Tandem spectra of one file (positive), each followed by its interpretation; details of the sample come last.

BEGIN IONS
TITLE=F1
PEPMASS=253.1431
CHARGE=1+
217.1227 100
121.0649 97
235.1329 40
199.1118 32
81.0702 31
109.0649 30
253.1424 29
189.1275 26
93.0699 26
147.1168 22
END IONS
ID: The ion is C14H21O4+. (p = 1.00). Retention time: 163 s.
Annotated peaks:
- m/z 253.1424 C14H21O4+ precursor
- m/z 235.1329 C14H19O3+ loss of H2O
- m/z 217.1227 C14H17O2+ loss of 2 H2O
- m/z 199.1118 C14H15O+ loss of 3 H2O
- m/z 189.1275 C13H17O+ loss of CH2O2 + H2O
- m/z 147.1168 C11H15+
- m/z 121.0649 C8H9O+
- m/z 109.0649 C7H9O+
- m/z 93.0699 C7H9+
- m/z 81.0702 C6H9+

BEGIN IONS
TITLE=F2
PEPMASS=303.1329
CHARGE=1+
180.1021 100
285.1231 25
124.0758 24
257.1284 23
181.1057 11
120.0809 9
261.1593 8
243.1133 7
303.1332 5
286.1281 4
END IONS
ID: Ion formula probably C16H19N2O4+. (p = 0.63). Retention time: 183 s.
Annotated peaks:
- m/z 303.1332 C16H19N2O4+ precursor
- m/z 285.1231 C16H17N2O3+ loss of H2O
- m/z 257.1284 C15H17N2O2+ loss of CH2O2
- m/z 243.1133 C14H15N2O2+ loss of C2H4O2
- m/z 180.1021 C10H14NO2+
- m/z 124.0758 C7H10NO+
- m/z 120.0809 C8H10N+

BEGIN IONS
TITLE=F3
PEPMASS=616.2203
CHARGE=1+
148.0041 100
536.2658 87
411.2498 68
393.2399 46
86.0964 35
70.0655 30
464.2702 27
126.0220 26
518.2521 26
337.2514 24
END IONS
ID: Ion C26H43NNaO10S2+, likely [M+Na]+ of C26H43NO10S2; structure open. (p = 0.94). Retention time: 184 s.
Annotated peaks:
- m/z 536.2658 C26H43NNaO7S+ loss of SO3
- m/z 464.2702 C22H42NO7S+
- m/z 411.2498 C24H36NaO4+
- m/z 126.0220 C2H8NO3S+
- m/z 86.0964 C5H12N+
- m/z 70.0655 C4H8N+
Chance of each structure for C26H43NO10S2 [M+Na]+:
- 0.07 CC(CCC(=O)NCCS(=O)(=O)O)C1CCC2C3C(=O)CC4CC(OS(=O)(=O)O)CCC4(C)C3CC(O)C12C (in silico)
- 0.04 CC(CCC(=O)NCCS(=O)(=O)O)C1CCC2C3C(OS(=O)(=O)O)CC4CC(=O)CCC4(C)C3CC(O)C12C (in silico)
- 0.89 other

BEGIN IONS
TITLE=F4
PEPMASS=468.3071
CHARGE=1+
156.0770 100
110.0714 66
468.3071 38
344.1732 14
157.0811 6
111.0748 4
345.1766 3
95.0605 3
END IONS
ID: Ion C24H42N3O6+, likely [M+H]+ of C24H41N3O6; structure open. (p = 0.95). Retention time: 180 s.
Annotated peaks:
- m/z 468.3071 C24H42N3O6+ precursor
- m/z 156.0770 C6H10N3O2+
- m/z 110.0714 C5H8N3+

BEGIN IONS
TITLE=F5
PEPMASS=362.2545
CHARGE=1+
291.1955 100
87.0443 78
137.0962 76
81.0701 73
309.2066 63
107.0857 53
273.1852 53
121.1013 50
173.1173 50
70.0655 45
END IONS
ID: The ion is C18H36NO6+. (p = 1.00). Retention time: 174 s.
Annotated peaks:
- m/z 309.2066 C18H29O4+ loss of 2 H2O + NH3
- m/z 291.1955 C18H27O3+ loss of H9NO3
- m/z 273.1852 C18H25O2+ loss of H11NO4
- m/z 173.1173 C9H17O3+
- m/z 137.0962 C9H13O+
- m/z 121.1013 C9H13+
- m/z 107.0857 C8H11+
- m/z 87.0443 C4H7O2+
- m/z 81.0701 C6H9+

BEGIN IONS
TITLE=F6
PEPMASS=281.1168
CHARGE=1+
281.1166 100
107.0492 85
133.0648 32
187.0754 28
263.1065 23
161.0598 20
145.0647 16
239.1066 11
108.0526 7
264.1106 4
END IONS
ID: The ion is C18H17O3+. (p = 1.00). Retention time: 166 s.
Annotated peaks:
- m/z 281.1166 C18H17O3+ precursor
- m/z 263.1065 C18H15O2+ loss of H2O
- m/z 239.1066 C16H15O2+ loss of C2H2O
- m/z 187.0754 C12H11O2+ loss of C6H6O
- m/z 161.0598 C10H9O2+
- m/z 145.0647 C10H9O+
- m/z 133.0648 C9H9O+
- m/z 107.0492 C7H7O+

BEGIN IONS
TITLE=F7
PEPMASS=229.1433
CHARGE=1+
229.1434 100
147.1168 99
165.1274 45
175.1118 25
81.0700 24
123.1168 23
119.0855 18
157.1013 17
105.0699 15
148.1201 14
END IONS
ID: The ion is C12H21O4+. (p = 1.00). Retention time: 171 s.
Annotated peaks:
- m/z 229.1434 C12H21O4+ precursor
- m/z 175.1118 C12H15O+ loss of 3 H2O
- m/z 165.1274 C11H17O+ loss of CH2O2 + H2O
- m/z 157.1013 C12H13+ loss of H8O4
- m/z 147.1168 C11H15+ loss of CH6O4
- m/z 123.1168 C9H15+
- m/z 119.0855 C9H11+
- m/z 105.0699 C8H9+
- m/z 81.0700 C6H9+

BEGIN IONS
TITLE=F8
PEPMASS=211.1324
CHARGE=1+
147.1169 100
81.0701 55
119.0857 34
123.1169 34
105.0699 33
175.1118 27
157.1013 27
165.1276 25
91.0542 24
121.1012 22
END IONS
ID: The ion is C12H19O3+. (p = 1.00). Retention time: 171 s.
Annotated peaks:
- m/z 175.1118 C12H15O+ loss of 2 H2O
- m/z 165.1276 C11H17O+ loss of CH2O2
- m/z 157.1013 C12H13+ loss of 3 H2O
- m/z 147.1169 C11H15+ loss of CH2O2 + H2O
- m/z 123.1169 C9H15+ loss of C3H4O3
- m/z 121.1012 C9H13+ loss of C3H6O3
- m/z 119.0857 C9H11+ loss of C3H8O3
- m/z 105.0699 C8H9+
- m/z 91.0542 C7H7+
- m/z 81.0701 C6H9+

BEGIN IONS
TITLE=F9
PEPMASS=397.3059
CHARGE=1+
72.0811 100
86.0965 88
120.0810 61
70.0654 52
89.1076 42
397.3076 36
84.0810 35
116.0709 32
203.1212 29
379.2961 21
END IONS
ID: Ion formula probably C22H41N2O4+. (p = 0.75). Retention time: 150 s.
Annotated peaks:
- m/z 397.3076 C22H41N2O4+ precursor
- m/z 379.2961 C22H39N2O3+ loss of H2O
- m/z 120.0810 C8H10N+
- m/z 116.0709 C5H10NO2+
- m/z 89.1076 C4H13N2+
- m/z 86.0965 C5H12N+
- m/z 84.0810 C5H10N+
- m/z 72.0811 C4H10N+
- m/z 70.0654 C4H8N+

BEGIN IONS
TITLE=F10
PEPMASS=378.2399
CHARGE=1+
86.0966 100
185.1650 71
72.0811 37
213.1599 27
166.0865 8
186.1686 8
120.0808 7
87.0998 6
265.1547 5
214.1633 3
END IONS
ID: Ion C20H32N3O4+, likely [M+H]+ of C20H31N3O4; structure open. (p = 0.99). Retention time: 152 s.
Annotated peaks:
- m/z 265.1547 C14H21N2O3+
- m/z 213.1599 C11H21N2O2+
- m/z 185.1650 C10H21N2O+
- m/z 166.0865 C9H12NO2+
- m/z 120.0808 C8H10N+
- m/z 86.0966 C5H12N+
- m/z 72.0811 C4H10N+
Chance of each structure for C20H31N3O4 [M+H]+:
- 0.44 Ile-Val-Phe, CCC(C)C(N)C(=O)NC(C(=O)NC(Cc1ccccc1)C(=O)O)C(C)C
- 0.04 Leu-Val-Phe, CC(C)CC(N)C(=O)NC(C(=O)NC(Cc1ccccc1)C(=O)O)C(C)C
- 0.03 Val-Ile-Phe, CCC(C)C(NC(=O)C(N)C(C)C)C(=O)NC(Cc1ccccc1)C(=O)O
- 0.49 other

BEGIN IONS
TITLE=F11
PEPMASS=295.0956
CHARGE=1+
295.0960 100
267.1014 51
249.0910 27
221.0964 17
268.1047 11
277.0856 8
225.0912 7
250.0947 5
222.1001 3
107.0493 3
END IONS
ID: The ion is C18H15O4+. (p = 1.00). Retention time: 173 s.
Annotated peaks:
- m/z 295.0960 C18H15O4+ precursor
- m/z 277.0856 C18H13O3+ loss of H2O
- m/z 267.1014 C17H15O3+ loss of CO
- m/z 249.0910 C17H13O2+ loss of CH2O2
- m/z 225.0912 C15H13O2+ loss of C3H2O2
- m/z 221.0964 C16H13O+ loss of C2H2O3
- m/z 107.0493 C7H7O+

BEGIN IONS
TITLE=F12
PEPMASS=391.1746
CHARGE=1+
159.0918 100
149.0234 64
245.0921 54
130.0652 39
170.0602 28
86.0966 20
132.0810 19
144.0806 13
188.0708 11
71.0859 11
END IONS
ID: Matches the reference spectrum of H-trp-trp-oh. Formula C22H22N4O3, ion [M+H]+, structure NC(Cc1c[nH]c2ccccc12)C(=O)NC(Cc1c[nH]c2ccccc12)C(=O)O. Isomers are not excluded. Retention time: 166 s.
Annotated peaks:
- m/z 245.0921 C13H13N2O3+
- m/z 188.0708 C11H10NO2+
- m/z 170.0602 C11H8NO+
- m/z 159.0918 C10H11N2+ tryptophan immonium
- m/z 149.0234 C8H5O3+
- m/z 144.0806 C10H10N+
- m/z 132.0810 C9H10N+
- m/z 130.0652 C9H8N+ indolylmethyl (quinolinium)
- m/z 86.0966 C5H12N+
- m/z 71.0859 C5H11+

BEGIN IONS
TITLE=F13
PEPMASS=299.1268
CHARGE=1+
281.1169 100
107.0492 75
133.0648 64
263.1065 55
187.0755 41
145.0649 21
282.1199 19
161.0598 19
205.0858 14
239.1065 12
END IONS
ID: Level 2: Enterolactone | C18H18O4 | [M+H]+ | O=C1OCC(Cc2cccc(O)c2)C1Cc1cccc(O)c1. Retention time: 166 s.
Annotated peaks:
- m/z 281.1169 C18H17O3+ loss of H2O
- m/z 263.1065 C18H15O2+ loss of 2 H2O
- m/z 239.1065 C16H15O2+ loss of C2H4O2
- m/z 205.0858 C12H13O3+ loss of C6H6O
- m/z 187.0755 C12H11O2+
- m/z 161.0598 C10H9O2+
- m/z 145.0649 C10H9O+
- m/z 133.0648 C9H9O+
- m/z 107.0492 C7H7O+

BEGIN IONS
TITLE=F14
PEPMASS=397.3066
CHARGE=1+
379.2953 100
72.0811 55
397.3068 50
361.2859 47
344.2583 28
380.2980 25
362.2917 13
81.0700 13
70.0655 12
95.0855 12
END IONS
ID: The ion is C22H41N2O4+. Possibly formed in the source. (p = 0.97). Retention time: 180 s.
Annotated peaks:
- m/z 397.3068 C22H41N2O4+ precursor
- m/z 379.2953 C22H39N2O3+ loss of H2O
- m/z 361.2859 C22H37N2O2+ loss of 2 H2O
- m/z 344.2583 C22H34NO2+ loss of 2 H2O + NH3
- m/z 95.0855 C7H11+
- m/z 81.0700 C6H9+
- m/z 72.0811 C4H10N+
- m/z 70.0655 C4H8N+

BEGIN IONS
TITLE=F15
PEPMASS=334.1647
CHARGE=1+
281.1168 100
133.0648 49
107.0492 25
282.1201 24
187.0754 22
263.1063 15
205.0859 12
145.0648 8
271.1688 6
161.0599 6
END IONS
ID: Ion C18H24NO5+, likely [M+NH4]+ of C18H20O5; structure open. (p = 0.97). Retention time: 166 s.
Annotated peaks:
- m/z 281.1168 C18H17O3+ loss of 2 H2O + NH3
- m/z 263.1063 C18H15O2+ loss of H9NO3
- m/z 205.0859 C12H13O3+
- m/z 187.0754 C12H11O2+
- m/z 161.0599 C10H9O2+
- m/z 145.0648 C10H9O+
- m/z 133.0648 C9H9O+
- m/z 107.0492 C7H7O+

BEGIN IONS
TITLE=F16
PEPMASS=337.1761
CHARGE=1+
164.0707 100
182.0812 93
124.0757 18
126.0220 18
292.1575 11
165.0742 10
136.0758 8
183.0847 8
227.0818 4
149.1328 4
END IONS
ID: No annotation. Retention time: 170 s.

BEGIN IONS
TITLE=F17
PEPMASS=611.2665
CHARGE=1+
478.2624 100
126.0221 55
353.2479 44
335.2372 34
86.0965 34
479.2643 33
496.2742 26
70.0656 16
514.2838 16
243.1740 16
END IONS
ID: Ion C26H47N2O10S2+, likely [M+NH4]+ of C26H43NO10S2; structure open. (p = 0.92). Retention time: 175 s.
Annotated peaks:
- m/z 514.2838 C26H44NO7S+ loss of H3NO3S
- m/z 496.2742 C23H46NO6S2+
- m/z 243.1740 C17H23O+
- m/z 126.0221 C2H8NO3S+
- m/z 86.0965 C5H12N+
- m/z 70.0656 C4H8N+
Chance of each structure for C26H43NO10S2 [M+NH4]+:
- 0.10 Taurocholenate sulfate, CC(C=CC(=O)NCCS(=O)(=O)O)C1CCC2C3C(O)CC4CC(OS(=O)(=O)O)CCC4(C)C3CC(O)C12C
- 0.07 CC(CCC(=O)NCCS(=O)(=O)O)C1CCC2C3C(OS(=O)(=O)O)CC4CC(=O)CCC4(C)C3CC(O)C12C (in silico)
- 0.04 CC(CCC(=O)NCCS(=O)(=O)O)C1CCC2C3C(O)CC4CC(=O)CCC4(C)C3CC(OS(=O)(=O)O)C12C (in silico)
- 0.79 other

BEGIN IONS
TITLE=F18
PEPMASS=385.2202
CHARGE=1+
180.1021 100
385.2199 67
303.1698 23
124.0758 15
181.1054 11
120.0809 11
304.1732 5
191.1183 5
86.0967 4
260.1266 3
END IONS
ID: Unknown. Retention time: 159 s.

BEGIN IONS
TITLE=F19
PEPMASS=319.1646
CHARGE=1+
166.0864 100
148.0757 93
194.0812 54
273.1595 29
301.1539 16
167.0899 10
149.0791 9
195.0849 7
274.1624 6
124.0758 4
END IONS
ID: Ion C17H23N2O4+, likely [M+H]+ of C17H22N2O4; structure open. (p = 0.96). Retention time: 178 s.
Annotated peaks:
- m/z 301.1539 C17H21N2O3+ loss of H2O
- m/z 273.1595 C16H21N2O2+ loss of CH2O2
- m/z 194.0812 C10H12NO3+
- m/z 166.0864 C9H12NO2+
- m/z 148.0757 C9H10NO+
- m/z 124.0758 C7H10NO+

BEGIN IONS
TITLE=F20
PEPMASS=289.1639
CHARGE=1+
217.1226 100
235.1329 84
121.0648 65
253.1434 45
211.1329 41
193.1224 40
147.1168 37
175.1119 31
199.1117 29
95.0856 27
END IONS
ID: Ion C14H25O6+, likely [M+H]+ of C14H24O6; structure open. (p = 0.99). Retention time: 164 s.
Annotated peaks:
- m/z 253.1434 C14H21O4+ loss of 2 H2O
- m/z 235.1329 C14H19O3+ loss of 3 H2O
- m/z 217.1226 C14H17O2+ loss of H8O4
- m/z 211.1329 C12H19O3+ loss of C2H6O3
- m/z 199.1117 C14H15O+ loss of H10O5
- m/z 193.1224 C12H17O2+ loss of C2H8O4
- m/z 175.1119 C12H15O+
- m/z 147.1168 C11H15+
- m/z 121.0648 C8H9O+
- m/z 95.0856 C7H11+
Chance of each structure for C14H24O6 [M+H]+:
- 0.30 3,10-dihydroxy-4,9-dimethyldodec-6-enedioic acid, CC(CC=CCC(C)C(O)CC(=O)O)C(O)CC(=O)O
- 0.70 other

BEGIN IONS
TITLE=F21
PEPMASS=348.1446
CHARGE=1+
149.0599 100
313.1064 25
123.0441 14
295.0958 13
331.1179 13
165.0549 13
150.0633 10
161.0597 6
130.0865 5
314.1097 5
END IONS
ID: Ion C18H22NO6+, likely [M+NH4]+ of C18H18O6; structure open. (p = 0.99). Retention time: 149 s.
Annotated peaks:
- m/z 331.1179 C18H19O6+ loss of NH3
- m/z 313.1064 C18H17O5+ loss of H2O + NH3
- m/z 295.0958 C18H15O4+ loss of 2 H2O + NH3
- m/z 165.0549 C9H9O3+
- m/z 161.0597 C10H9O2+
- m/z 149.0599 C9H9O2+
- m/z 123.0441 C7H7O2+

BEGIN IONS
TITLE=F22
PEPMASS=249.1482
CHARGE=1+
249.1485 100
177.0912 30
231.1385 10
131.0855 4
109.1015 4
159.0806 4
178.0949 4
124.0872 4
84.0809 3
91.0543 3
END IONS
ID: Precursor ion composition C15H21O3+; no structure assigned. Retention time: 158 s.
Annotated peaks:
- m/z 249.1485 C15H21O3+ precursor
- m/z 231.1385 C15H19O2+ loss of H2O
- m/z 177.0912 C11H13O2+ loss of C4H8O
- m/z 159.0806 C11H11O+ loss of C4H10O2
- m/z 131.0855 C10H11+
- m/z 109.1015 C8H13+
- m/z 91.0543 C7H7+

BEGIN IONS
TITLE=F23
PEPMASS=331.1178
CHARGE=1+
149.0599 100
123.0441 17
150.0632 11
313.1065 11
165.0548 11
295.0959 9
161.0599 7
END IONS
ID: Ion C18H19O6+, likely [M+H]+ of C18H18O6; structure open. (p = 0.99). Retention time: 149 s.
Annotated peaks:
- m/z 313.1065 C18H17O5+ loss of H2O
- m/z 295.0959 C18H15O4+ loss of 2 H2O
- m/z 165.0548 C9H9O3+
- m/z 161.0599 C10H9O2+
- m/z 149.0599 C9H9O2+
- m/z 123.0441 C7H7O2+
Chance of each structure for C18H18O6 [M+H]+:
- 0.13 3,4-bis[(3,4-dihydroxyphenyl)methyl]oxolan-2-one, O=C1OCC(Cc2ccc(O)c(O)c2)C1Cc1ccc(O)c(O)c1
- 0.06 O=C1OCC(Cc2cc(O)cc(O)c2)C1Cc1cc(O)cc(O)c1 (in silico)
- 0.81 other

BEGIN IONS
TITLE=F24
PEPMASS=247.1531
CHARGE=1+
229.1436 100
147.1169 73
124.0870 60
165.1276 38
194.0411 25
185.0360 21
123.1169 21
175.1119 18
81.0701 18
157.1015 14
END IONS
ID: Ion C12H23O5+, likely [M+H]+ of C12H22O5; structure open. (p = 0.82). Retention time: 171 s.
Annotated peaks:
- m/z 229.1436 C12H21O4+ loss of H2O
- m/z 175.1119 C12H15O+ loss of H8O4
- m/z 165.1276 C11H17O+ loss of CH6O4
- m/z 157.1015 C12H13+ loss of H10O5
- m/z 147.1169 C11H15+
- m/z 123.1169 C9H15+
- m/z 81.0701 C6H9+

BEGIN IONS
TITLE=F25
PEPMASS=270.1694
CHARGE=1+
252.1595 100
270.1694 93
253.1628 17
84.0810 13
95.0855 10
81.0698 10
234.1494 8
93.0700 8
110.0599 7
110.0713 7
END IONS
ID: The ion is C14H24NO4+. (p = 0.99). Retention time: 157 s.
Annotated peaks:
- m/z 270.1694 C14H24NO4+ precursor
- m/z 252.1595 C14H22NO3+ loss of H2O
- m/z 234.1494 C14H20NO2+ loss of 2 H2O
- m/z 110.0599 C6H8NO+
- m/z 95.0855 C7H11+
- m/z 93.0700 C7H9+
- m/z 84.0810 C5H10N+
- m/z 81.0698 C6H9+

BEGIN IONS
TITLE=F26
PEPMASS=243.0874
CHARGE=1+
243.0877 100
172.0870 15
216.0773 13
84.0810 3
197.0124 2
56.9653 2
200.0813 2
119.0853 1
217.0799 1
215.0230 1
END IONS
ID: Formula C12H10N4O2, ion [M+H]+. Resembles lumichrome (Oc1nc(O)nc2nc3cc(C)c(C)cc3nc12) but not peak for peak; possibly an isomer. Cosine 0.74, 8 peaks. Retention time: 163 s.
Annotated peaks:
- m/z 243.0877 C12H11N4O2+ precursor
- m/z 216.0773 C11H10N3O2+ loss of HCN
- m/z 200.0813 C11H10N3O+ loss of HNCO
- m/z 172.0870 C10H10N3+ loss of C2HNO2

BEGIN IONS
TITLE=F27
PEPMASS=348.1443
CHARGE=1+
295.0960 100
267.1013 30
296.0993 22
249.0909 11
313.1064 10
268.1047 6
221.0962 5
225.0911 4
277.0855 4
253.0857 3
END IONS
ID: Ion C18H22NO6+, likely [M+NH4]+ of C18H18O6; structure open. (p = 0.98). Retention time: 173 s.
Annotated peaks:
- m/z 313.1064 C18H17O5+ loss of H2O + NH3
- m/z 295.0960 C18H15O4+ loss of 2 H2O + NH3
- m/z 267.1013 C17H15O3+ loss of CH7NO3
- m/z 249.0909 C17H13O2+ loss of CH9NO4
- m/z 221.0962 C16H13O+

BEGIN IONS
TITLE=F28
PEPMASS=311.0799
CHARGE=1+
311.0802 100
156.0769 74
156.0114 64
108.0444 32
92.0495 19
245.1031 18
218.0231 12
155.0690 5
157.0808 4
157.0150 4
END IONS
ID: Putatively Sulfadimethoxine (C12H14N4O4S, [M+H]+): COc1cc(NS(=O)(=O)c2ccc(N)cc2)nc(OC)n1 The spectrum does not separate it from Sulfadoxine (COc1ncnc(NS(=O)(=O)c2ccc(N)cc2)c1OC). Retention time: 185 s.
Annotated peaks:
- m/z 311.0802 C12H15N4O4S+ precursor
- m/z 245.1031 C12H13N4O2+ loss of H2O2S
- m/z 218.0231 C6H8N3O4S+ loss of C6H7N
- m/z 156.0769 C6H10N3O2+
- m/z 156.0114 C6H6NO2S+
- m/z 108.0444 C6H6NO+
- m/z 92.0495 C6H6N+

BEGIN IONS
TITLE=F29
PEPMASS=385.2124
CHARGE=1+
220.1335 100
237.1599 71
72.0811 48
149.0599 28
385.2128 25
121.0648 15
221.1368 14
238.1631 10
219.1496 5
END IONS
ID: The ion is C22H29N2O4+. (p = 0.98). Retention time: 179 s.
Annotated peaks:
- m/z 385.2128 C22H29N2O4+ precursor
- m/z 237.1599 C13H21N2O2+
- m/z 220.1335 C13H18NO2+
- m/z 219.1496 C13H19N2O+
- m/z 149.0599 C9H9O2+
- m/z 121.0648 C8H9O+
- m/z 72.0811 C4H10N+

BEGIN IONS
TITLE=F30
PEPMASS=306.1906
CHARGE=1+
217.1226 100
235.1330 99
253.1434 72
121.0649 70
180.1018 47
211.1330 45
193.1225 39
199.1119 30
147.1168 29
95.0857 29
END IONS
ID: Ion C14H28NO6+, likely [M+NH4]+ of C14H24O6; structure open. (p = 0.99). Retention time: 164 s.
Annotated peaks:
- m/z 253.1434 C14H21O4+ loss of 2 H2O + NH3
- m/z 235.1330 C14H19O3+ loss of H9NO3
- m/z 217.1226 C14H17O2+ loss of H11NO4
- m/z 211.1330 C12H19O3+ loss of C2H9NO3
- m/z 193.1225 C12H17O2+
- m/z 147.1168 C11H15+
- m/z 121.0649 C8H9O+
- m/z 95.0857 C7H11+
Chance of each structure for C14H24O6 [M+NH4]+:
- 0.29 3,10-dihydroxy-4,9-dimethyldodec-6-enedioic acid, CC(CC=CCC(C)C(O)CC(=O)O)C(O)CC(=O)O
- 0.71 other

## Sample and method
Species: Mus musculus
Instrument: Q Exactive
Study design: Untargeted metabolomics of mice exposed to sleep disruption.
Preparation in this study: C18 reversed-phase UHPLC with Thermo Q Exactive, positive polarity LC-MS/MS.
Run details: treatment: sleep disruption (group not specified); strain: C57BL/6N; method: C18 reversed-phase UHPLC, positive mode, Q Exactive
Project: ONR MouseStudy
